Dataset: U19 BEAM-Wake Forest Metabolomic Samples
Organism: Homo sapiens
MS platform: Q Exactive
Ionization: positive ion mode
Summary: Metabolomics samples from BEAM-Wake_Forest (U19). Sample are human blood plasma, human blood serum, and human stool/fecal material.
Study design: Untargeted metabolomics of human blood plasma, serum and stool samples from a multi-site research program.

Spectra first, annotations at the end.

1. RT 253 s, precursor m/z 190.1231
109.065 999 C7H9O+ (C5H7N lost)
132.081 881 C9H10N+ (C3H6O lost)
172.112 657 C12H14N+ (H2O lost)
190.123 640 C12H16NO+ precursor
148.112 495 C10H14N+ (C2H2O lost)
146.097 443 C10H12N+ (C2H4O lost)
108.081 440 C7H10N+ (C5H6O lost)
128.020 248
133.102 167 C10H13+ (C2H3NO lost)
131.086 141 C10H11+ (C2H5NO lost)
147.105 105 C10H13N+•
108.044 103 C6H6NO+ (C6H10 lost)
173.116 98
157.089 94
133.085 82
105.963 76
145.102 73 C11H13+ (CH3NO lost)
81.070 73 C6H9+
2. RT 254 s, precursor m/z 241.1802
125.096 999 C8H13O+
107.086 733 C8H11+
71.086 578 C5H11+
99.080 337 C6H11O+
143.107 154 C8H15O2+ (C6H10O lost)
95.086 142 C7H11+
81.070 99 C6H9+
109.101 91 C8H13+
126.100 84
83.049 78 C5H7O+
69.070 72 C5H9+
83.086 69 C6H11+
121.101 58 C9H13+
223.169 56 C14H23O2+ (H2O lost)
108.089 55
55.055 55 C4H7+
57.070 52 C4H9+
159.969 51
3. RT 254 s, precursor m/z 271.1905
195.138 999 C12H19O2+ (C3H8O2 lost)
255.159 885 C14H23O4+ (CH4 lost)
81.070 832 C6H9+
95.086 574 C7H11+
59.050 510 C3H7O+
93.070 488 C7H9+
109.101 480 C8H13+
133.101 455 C10H13+
97.101 363 C7H13+
119.086 344 C9H11+
83.086 337 C6H11+
69.070 328 C5H9+
151.112 309 C10H15O+
147.117 303 C11H15+
111.081 297 C7H11O+
107.086 293 C8H11+
217.195 288
121.101 257 C9H13+
4. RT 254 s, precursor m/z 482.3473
411.290 999 C27H39O3+ (H9NO3 lost)
145.101 349 C11H13+
412.293 338
329.211 330
95.086 328 C7H11+
429.301 301 C27H41O4+ (2 H2O + NH3 lost)
365.283 293 C26H37O+
169.101 198 C13H13+
81.070 193 C6H9+
283.206 186
107.086 184 C8H11+
225.164 184 C17H21+
251.179 183 C19H23+
109.101 180 C8H13+
123.081 162 C8H11O+
183.117 161 C14H15+
447.310 156 C27H43O5+ (H2O + NH3 lost)
190.087 156 C11H12NO2+
5. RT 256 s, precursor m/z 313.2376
109.101 999 C8H13+
295.227 773 C18H31O3+ (H2O lost)
163.075 754 C10H11O2+
81.070 700 C6H9+
279.196 684 C17H27O3+ (CH6O lost)
277.216 666 C18H29O2+ (2 H2O lost)
67.055 603 C5H7+
153.091 572 C9H13O2+
95.086 551 C7H11+
173.118 504 C9H17O3+
155.107 498 C9H15O2+
149.060 482 C9H9O2+
93.070 437 C7H9+
71.086 417 C5H11+
107.086 386 C8H11+
99.081 384 C6H11O+
141.128 366 C9H17O+
121.101 350 C9H13+
6. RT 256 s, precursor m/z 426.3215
355.263 999 C24H35O2+ (H9NO3 lost)
373.274 327 C24H37O3+ (2 H2O + NH3 lost)
356.267 285
374.277 99
213.164 72 C16H21+
337.253 70 C24H33O+ (H11NO4 lost)
159.117 61 C12H15+
245.154 60
319.242 55
145.101 44 C11H13+
199.149 44 C15H19+
107.086 42 C8H11+
147.117 40 C11H15+
81.070 40 C6H9+
7. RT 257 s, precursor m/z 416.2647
99.044 999 C5H7O2+
211.133 973 C12H19O3+
193.123 719 C12H17O2+
175.112 521 C12H15O+
101.060 397 C5H9O2+
133.102 378 C10H13+
113.060 367 C6H9O2+
85.065 258 C5H9O+
147.117 160 C11H15+
212.137 148
129.055 139 C6H9O3+
55.055 139 C4H7+
151.112 134 C10H15O+
194.126 128
157.101 118 C12H13+
95.086 112 C7H11+
105.070 105 C8H9+
81.070 94 C6H9+
8. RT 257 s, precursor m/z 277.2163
277.216 999 C18H29O2+ precursor
81.070 932 C6H9+
95.086 930 C7H11+
135.117 764 C10H15+
93.070 681 C7H9+
109.101 625 C8H13+
107.086 570 C8H11+
171.138 550 C10H19O2+
67.055 541 C5H7+
121.101 531 C9H13+
133.101 323 C10H13+
79.054 298 C6H7+
105.070 298 C8H9+
149.133 258 C11H17+
119.086 225 C9H11+
145.101 221 C11H13+
69.070 220 C5H9+
159.117 214 C12H15+
9. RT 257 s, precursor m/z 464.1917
149.060 999 C9H9O2+
149.023 461 C8H5O3+
89.060 177 C4H9O2+
193.086 158 C11H13O3+
105.034 133 C7H5O+
150.063 100
10. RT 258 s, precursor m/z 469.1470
469.147 999 C23H26NaO9+ precursor
133.065 617 C9H9O+
197.154 518 C12H21O2+
285.112 353 C17H17O4+
165.055 330 C9H9O3+
81.070 285 C6H9+
95.086 257 C7H11+
133.101 242 C10H13+
113.060 227 C6H9O2+
107.086 226 C8H11+
109.101 204 C8H13+
303.122 201 C17H19O5+
399.326 181
159.117 149 C12H15+
89.060 137 C4H9O2+
137.133 124 C10H17+
145.101 123 C11H13+
105.070 118 C8H9+
11. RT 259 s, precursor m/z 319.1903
165.091 999 C10H13O2+
301.180 246 C19H25O3+ (H2O lost)
283.169 223 C19H23O2+ (2 H2O lost)
203.107 220 C13H15O2+
95.086 176 C7H11+
149.096 151 C10H13O+
166.094 139
155.107 134 C9H15O2+
319.190 120 C19H27O4+ precursor
177.091 96 C11H13O2+
159.102 96 C8H15O3+
137.096 94 C9H13O+
125.096 89 C8H13O+
109.101 82 C8H13+
189.091 81 C12H13O2+
141.091 64 C8H13O2+
97.101 60 C7H13+
93.070 57 C7H9+
12. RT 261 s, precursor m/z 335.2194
335.219 999 C18H32NaO4+ precursor
107.086 146 C8H11+
167.107 111 C10H15O2+
317.208 95 C18H30NaO3+ (H2O lost)
93.070 67 C7H9+
133.101 62 C10H13+
109.101 61 C8H13+
121.101 56 C9H13+
81.070 56 C6H9+
125.096 47 C8H13O+
149.096 47 C10H13O+
135.117 45 C10H15+
95.086 44 C7H11+
319.226 38
97.101 36 C7H13+
123.080 35 C8H11O+
67.055 33 C5H7+
176.071 33
13. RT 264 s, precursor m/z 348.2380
189.113 999 C9H17O4+
125.096 741 C8H13O+
171.102 504 C9H15O3+
97.101 449 C7H13+
313.201 160 C17H29O5+ (H2O + NH3 lost)
143.107 155 C8H15O2+
81.034 140 C5H5O+
107.086 109 C8H11+
190.116 107
83.086 103 C6H11+
153.091 80 C9H13O2+
55.055 73 C4H7+
126.100 71
135.081 58 C9H11O+
172.105 49
67.055 45 C5H7+
277.216 41
81.070 41 C6H9+
14. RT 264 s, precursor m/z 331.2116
189.113 999 C9H17O4+
125.096 815 C8H13O+
97.101 540 C7H13+
171.102 498 C9H15O3+
107.086 182 C8H11+
149.060 180 C9H9O2+
279.196 178
83.086 156 C6H11+
153.091 156 C9H13O2+
81.070 121 C6H9+
143.107 116 C8H15O2+
190.116 113
55.055 106 C4H7+
95.086 97 C7H11+
67.055 94 C5H7+
135.081 79 C9H11O+
277.216 76
279.232 74
15. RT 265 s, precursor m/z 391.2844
149.024 999 C8H5O3+
327.268 911 C23H35O+ (CH2O2 + H2O lost)
215.180 736 C16H23+
355.263 502 C24H35O2+ (2 H2O lost)
309.258 333 C23H33+ (CH6O4 lost)
373.274 308 C24H37O3+ (H2O lost)
328.272 273
107.086 266 C8H11+
121.101 236 C9H13+
147.117 221 C11H15+
95.086 202 C7H11+
133.102 162 C10H13+
337.253 160 C24H33O+ (3 H2O lost)
161.132 155 C12H17+
71.086 154 C5H11+
201.164 145 C15H21+
145.102 140 C11H13+
109.101 140 C8H13+
16. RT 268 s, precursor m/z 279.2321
81.070 999 C6H9+
95.086 942 C7H11+
67.055 698 C5H7+
279.232 483 C18H31O2+ precursor
109.101 480 C8H13+
121.101 295 C9H13+
93.070 223 C7H9+
107.086 216 C8H11+
135.117 210 C10H15+
123.117 207 C9H15+
133.101 196 C10H13+
113.096 195 C7H13O+
69.070 183 C5H9+
85.101 167 C6H13+
83.086 151 C6H11+
79.054 134 C6H7+
137.133 128 C10H17+
173.133 125
17. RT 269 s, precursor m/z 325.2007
59.050 999 C3H7O+
191.107 442 C12H15O2+
137.060 395 C8H9O2+
289.180 310 C18H25O3+ (2 H2O lost)
109.101 270 C8H13+
95.086 257 C7H11+
71.086 245 C5H11+
273.185 229
137.097 224 C9H13O+
99.080 185 C6H11O+
291.196 184
81.070 178 C6H9+
93.070 175 C7H9+
57.070 159 C4H9+
119.086 153 C9H11+
151.076 147 C9H11O2+
123.081 143 C8H11O+
98.984 141
18. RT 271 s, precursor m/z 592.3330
227.128 999 C12H19O4+
125.096 366 C8H13O+
387.202 331 C19H31O8+
97.101 248 C7H13+
180.102 227 C10H14NO2+
199.097 218 C10H15O4+
189.113 183 C9H17O4+
415.232 179 C21H35O8+
171.102 162 C9H15O3+
83.086 138 C6H11+
213.112 136 C11H17O4+
125.060 132 C7H9O2+
245.138 127 C12H21O5+
369.191 122 C19H29O7+
301.155 112
228.131 111
143.071 107 C7H11O3+
397.222 102 C21H33O7+
19. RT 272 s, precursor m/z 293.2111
275.201 999 C18H27O2+ (H2O lost)
293.211 519 C18H29O3+ precursor
149.096 509 C10H13O+
107.086 456 C8H11+
81.070 424 C6H9+
95.086 366 C7H11+
109.101 358 C8H13+
67.055 337 C5H7+
119.086 331 C9H11+
121.101 330 C9H13+
133.102 320 C10H13+
125.096 318 C8H13O+
137.097 318 C9H13O+
147.117 315 C11H15+
93.070 310 C7H9+
79.054 305 C6H7+
107.049 292 C7H7O+
95.049 287 C6H7O+
20. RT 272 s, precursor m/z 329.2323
293.211 999 C18H29O3+ (2 H2O lost)
275.201 393 C18H27O2+ (3 H2O lost)
81.070 263 C6H9+
95.086 258 C7H11+
294.215 233
121.101 212 C9H13+
93.070 190 C7H9+
109.101 188 C8H13+
107.086 152 C8H11+
277.217 151
311.222 150 C18H31O4+ (H2O lost)
153.091 150 C9H13O2+
133.101 146 C10H13+
265.216 134 C17H29O2+ (CH2O2 + H2O lost)
125.096 130 C8H13O+
67.055 130 C5H7+
167.107 111 C10H15O2+
97.101 107 C7H13+

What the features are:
1 (190.1231): Ion C12H16NO+, likely [M+H]+ of C12H15NO; structure open.
2 (241.1802): The ion is C14H25O3+. Estimated probability 0.93.
3 (271.1905): Ion C15H27O4+, likely [M+H]+ of C15H26O4; structure open.
4 (482.3473): Ion C27H48NO6+, likely [M+NH4]+ of C27H44O6; structure open. Likely class: Steroids and steroid derivatives. Estimated probability 0.97.
5 (313.2376): Ion C18H33O4+, likely [M+H]+ of C18H32O4; structure open.
6 (426.3215): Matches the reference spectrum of cholic acid. Formula C24H40O5, ion [M+NH4]+, structure C1C(O)C2C(CC(O)C3(C)C(C(C)CCC(=O)O)CCC23)C2(C)CCC(O)CC12.
7 (416.2647): Ion C21H38NO7+, likely [M+NH4]+ of C21H34O7; structure open.
8 (277.2163): The ion is C18H29O2+.
9 (464.1917): Ion C23H30NO9+, likely [M+NH4]+ of C23H26O9; structure open. Estimated probability 0.99.
Ranked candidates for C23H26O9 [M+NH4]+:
O=C(OCCOCCOC(=O)c1ccccc1C(=O)OCCOCCO)c1ccccc1 (in silico) 0.23
not listed 0.77
10 (469.1470): Ion C23H26NaO9+, likely [M+Na]+ of C23H26O9; structure open. This ion alone may not settle the call.
11 (319.1903): The ion is C19H27O4+.
12 (335.2194): The ion is C18H32NaO4+. This ion alone may not settle the call. Estimated probability 0.94.
13 (348.2380): Ion C17H34NO6+, likely [M+NH4]+ of C17H30O6; structure open. Likely class: Fatty Acyls.
14 (331.2116): Ion C17H31O6+, likely [M+H]+ of C17H30O6; structure open. Estimated probability 0.96.
Ranked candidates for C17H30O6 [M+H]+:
O=C(O)CCCCCCCOC(=O)CCCCCCCC(=O)O (in silico) 0.10
not listed 0.90
15 (391.2844): Ion C24H39O4+, likely [M+H]+ of C24H38O4; structure open.
Ranked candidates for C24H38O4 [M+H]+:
12-Ketolithocholic acid, CC(CCC(=O)O)C1CCC2C3CCC4CC(O)CCC4(C)C3CC(=O)C12C 0.30
3beta-Hydroxy-11-oxo-5beta-cholan-24-oic Acid, CC(CCC(=O)O)C1CCC2C3CCC4CC(O)CCC4(C)C3C(=O)CC12C 0.08
CC(CCC(=O)O)C1CCC2C3CCC4CCCCC4(C)C3C(=O)C(O)C12C 0.06
7beta-Hydroxy-12-oxo-5beta-cholan-24-oic Acid, CC(CCC(=O)O)C1CCC2C3C(O)CC4CCCCC4(C)C3CC(=O)C12C 0.06
not listed 0.50
16 (279.2321): The ion is C18H31O2+. Likely class: Fatty Acyls. Estimated probability 1.00.
17 (325.2007): The ion is C18H29O5+.
18 (592.3330): The ion is C28H50NO12+. Estimated probability 0.98.
19 (293.2111): The ion is C18H29O3+. Possibly an in-source product of 20.
20 (329.2323): The ion is C18H33O5+. Estimated probability 1.00.
